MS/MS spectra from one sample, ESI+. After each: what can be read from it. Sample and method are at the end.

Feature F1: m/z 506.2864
peaks = [(95.0891, 6), (96.0854, 4), (103.0461, 4), (104.1113, 13), (109.1029, 7, "C8H13+"), (120.0933, 4), (123.1196, 9), (125.0042, 5), (133.1053, 12), (142.0287, 4), (147.1207, 4), (149.1355, 5), (151.1498, 5, "C11H19+"), (167.1346, 4), (175.1460, 4), (184.0708, 12), (240.0916, 4), (306.2824, 7, "C20H36NO+"), (365.2685, 100, "C22H37O4+"), (366.2682, 17, "C21H36NO4+"), (367.2651, 7), (504.3470, 6)]
Call: The ion is C24H45NO8P+. Likely class: Glycerophospholipids. RT 359 s.

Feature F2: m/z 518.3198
peaks = [(96.0931, 2), (104.1133, 42), (123.1228, 2), (146.9844, 28, "C4H4O4P+"), (164.9971, 3), (176.9920, 5), (184.0778, 21, "C12H10NO+"), (221.0188, 3), (221.0909, 2), (296.9108, 2), (313.2740, 27, "C19H37O3+"), (314.2770, 7), (327.2025, 2), (459.2481, 100, "C21H41NaO7P+"), (460.2496, 23), (461.2511, 3), (462.2627, 2), (475.2029, 2), (475.3172, 2), (518.3204, 7, "precursor")]
Call: Lipid LPC 16:0 (C24H50NO7P, [M+Na]+); chains and positions are not fixed. RT 360 s.

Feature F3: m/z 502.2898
peaks = [(120.9692, 7, "C2H2O4P+"), (145.9992, 4, "C2H6NNaO3P+"), (176.9908, 5), (190.9634, 2), (195.0046, 19, "C3H9NaO6P+"), (265.2505, 2), (339.2396, 2), (339.2886, 45, "C19H40NaO3+"), (340.2942, 6), (341.3003, 3), (379.2803, 9), (441.2367, 13), (442.2375, 3), (459.2465, 100), (460.2516, 20), (461.2456, 3), (502.2889, 11, "precursor")]
Call: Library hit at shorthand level: LPE 18:1 | C23H46NO7P | [M+Na]+. The chain is known only by its carbons and double bonds. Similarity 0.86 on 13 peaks. RT 367 s.

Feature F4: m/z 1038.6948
peaks = [(269.1865, 13), (299.1708, 9), (340.2596, 14), (368.2545, 63), (369.2563, 14), (453.3064, 100), (454.3087, 29), (455.3140, 5), (469.2766, 7), (510.3297, 19), (540.3133, 7), (567.3503, 50), (568.3538, 17), (586.3990, 5), (666.4202, 51), (667.4222, 18), (751.4719, 49), (752.4739, 21), (808.4951, 16), (809.4978, 10, "C41H69N4O12+"), (921.5820, 13, "C44H77N10O11+"), (922.5826, 6)]
Call: Likely formula C50H91N11O12 ([M+H]+, ion C50H92N11O12+). RT 376 s.
Structure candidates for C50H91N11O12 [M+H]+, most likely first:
CCCCCCCC(=O)NC(C)(C)C(=O)NCC(=O)NC(C(=O)NC(C)(C)C(=O)NCC(=O)NCC(=O)NC(C(=O)NC(C)(C)C(=O)NCC(=O)NC(C(=O)NC(CO)CC(C)C)C(C)CC)C(C)C)C(C)C 0.48
not listed 0.52

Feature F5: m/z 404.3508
peaks = [(103.0604, 4), (117.0745, 3), (123.0478, 5), (131.0526, 16), (131.0890, 3), (132.0550, 2), (137.0630, 11), (145.0680, 21), (149.0626, 100), (150.0660, 9), (151.0782, 44), (152.0807, 6), (159.0830, 18), (163.0777, 55), (164.0816, 5), (173.0980, 2), (177.0932, 21), (191.1084, 4), (387.3255, 14, "C26H43O2+"), (388.3293, 4), (404.3518, 24, "precursor")]
Call: The ion is best explained as C26H46NO2+. RT 396 s.

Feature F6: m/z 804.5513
peaks = [(135.1181, 2), (146.9845, 60, "C4H4O4P+"), (147.9887, 2), (164.9985, 4), (184.0752, 100), (185.0763, 5), (263.2386, 6, "C18H31O+"), (283.9962, 4), (465.2337, 6), (599.5005, 14), (600.5083, 4, "C33H72NNaO4P+"), (621.4839, 38), (622.4892, 16), (623.4894, 4), (745.4792, 16, "C41H71NaO8P+"), (746.4910, 8), (804.5516, 23, "precursor")]
Call: The ion is C44H80NNaO8P+. Likely class: Glycerophospholipids. RT 484 s.

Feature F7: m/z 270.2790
peaks = [(126.1259, 5), (140.1483, 6), (225.0763, 5), (252.2703, 32, "C17H34N+"), (254.2445, 7), (268.2697, 6), (270.2786, 100, "precursor")]
Call: The ion is C17H36NO+. RT 495 s.

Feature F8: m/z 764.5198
peaks = [(120.9715, 31), (123.1210, 5), (137.1358, 4), (145.9847, 4), (146.0037, 4), (164.0106, 100), (184.0751, 78), (265.2479, 5), (277.2169, 6), (341.3090, 4), (349.2340, 3), (439.2242, 8), (601.5207, 34), (602.5128, 10), (623.4990, 67), (624.4966, 19), (625.5073, 6), (641.5144, 4), (721.4819, 24, "C39H71NaO8P+"), (722.4955, 7), (723.4695, 3), (764.5235, 28, "precursor")]
Call: The ion is C41H76NNaO8P+. Likely class: Glycerophospholipids. RT 500 s.

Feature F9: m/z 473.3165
peaks = [(249.0684, 36, "C13H14O3P+"), (250.0716, 4), (305.1298, 71, "C17H22O3P+"), (306.1330, 12), (361.1923, 100, "C21H30O3P+"), (362.1957, 19), (363.2024, 3), (417.2557, 14, "C25H38O3P+"), (418.2591, 3)]
Call: Likely formula C29H45O3P ([M+H]+, ion C29H46O3P+). Likely class: Benzene and substituted derivatives. RT 506 s.
Structure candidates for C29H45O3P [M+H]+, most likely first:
CC(C)(C)c1ccc(OP(C)(=O)Oc2ccc(C(C)(C)C)cc2C(C)(C)C)c(C(C)(C)C)c1 0.25
bis(2,4-ditert-butylphenyl) methyl phosphite, COP(Oc1ccc(C(C)(C)C)cc1C(C)(C)C)Oc1ccc(C(C)(C)C)cc1C(C)(C)C 0.14
Cc1cc(C(C)(C)C)c(OP(O)Oc2ccc(C(C)(C)C)cc2C(C)(C)C)c(C(C)(C)C)c1 0.11
not listed 0.50

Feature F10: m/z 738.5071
peaks = [(109.1049, 11), (121.1065, 13), (123.1213, 8), (133.1061, 6), (135.1202, 10), (137.1373, 6), (149.1348, 6), (161.1376, 7), (261.2214, 8, "C18H29O+"), (262.2231, 6), (263.2367, 25, "C18H31O+"), (265.2498, 8), (304.2661, 7, "C20H34NO+"), (306.2805, 13, "C20H36NO+"), (337.2700, 8), (339.2893, 5, "C21H39O3+"), (597.4856, 87), (598.4913, 37), (599.5125, 11), (601.5172, 100), (602.5070, 10), (736.5294, 9)]
Call: Lipid: PE 36:5 (C41H72NO8P, [M+H]+). Sum composition; the individual chains are not resolved. RT 526 s.

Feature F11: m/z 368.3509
peaks = [(101.0651, 2), (280.3016, 2), (282.3164, 100, "C19H40N+"), (283.3195, 17), (284.3215, 3), (308.3315, 3), (312.3262, 3), (326.3426, 19, "C21H44NO+"), (327.3459, 4), (368.3551, 2, "precursor")]
Call: The ion is C23H46NO2+. RT 545 s.

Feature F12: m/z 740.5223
peaks = [(95.0927, 14), (121.1080, 10), (137.1364, 9), (151.1523, 8), (163.1525, 15), (164.0075, 7), (184.0692, 12), (245.2289, 17, "C18H29+"), (263.2433, 20), (265.2501, 10), (306.2882, 11), (337.2754, 13, "C21H37O3+"), (339.2817, 8), (497.2803, 7), (511.2568, 8), (599.5037, 100, "C39H67O4+"), (600.5030, 38, "C38H66NO4+"), (601.5196, 30, "C39H69O4+"), (602.5105, 7), (603.5283, 11), (701.4281, 32), (702.4339, 13)]
Call: The ion is C41H75NO8P+. Likely class: Glycerophospholipids. RT 589 s.

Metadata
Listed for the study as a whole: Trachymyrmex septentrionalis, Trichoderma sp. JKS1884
Mass spectrometer: maXis
Material: ants
Time: day 4
Treatment: PBS control
Extract: dichloromethane:methanol 2:1
Study: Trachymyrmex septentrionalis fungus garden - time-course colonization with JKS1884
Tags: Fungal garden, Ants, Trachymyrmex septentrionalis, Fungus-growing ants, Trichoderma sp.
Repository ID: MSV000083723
